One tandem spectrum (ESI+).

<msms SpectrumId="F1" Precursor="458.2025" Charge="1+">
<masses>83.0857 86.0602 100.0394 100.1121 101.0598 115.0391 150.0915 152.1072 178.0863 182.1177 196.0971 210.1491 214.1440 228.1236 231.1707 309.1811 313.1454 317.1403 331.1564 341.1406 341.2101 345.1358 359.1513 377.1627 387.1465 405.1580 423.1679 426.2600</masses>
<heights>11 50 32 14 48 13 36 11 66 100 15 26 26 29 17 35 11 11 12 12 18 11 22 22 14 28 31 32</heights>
<assignment>"C6H11+" "" "" "" "C5H9O2+" "C5H7O3+" "C9H12NO+" "C9H14NO+" "C10H12NO2+" "C10H16NO2+" "C10H14NO3+" "C12H20NO2+" "C11H20NO3+" "C11H18NO4+" "" "" "" "" "" "" "" "" "" "" "" "" "" ""</assignment>
</msms>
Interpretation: The ion is C21H32NO10+. (p = 0.97). Eluted at 308 s.

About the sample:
Source given for the study: environmental samples
Acquired on: Q Exactive
Study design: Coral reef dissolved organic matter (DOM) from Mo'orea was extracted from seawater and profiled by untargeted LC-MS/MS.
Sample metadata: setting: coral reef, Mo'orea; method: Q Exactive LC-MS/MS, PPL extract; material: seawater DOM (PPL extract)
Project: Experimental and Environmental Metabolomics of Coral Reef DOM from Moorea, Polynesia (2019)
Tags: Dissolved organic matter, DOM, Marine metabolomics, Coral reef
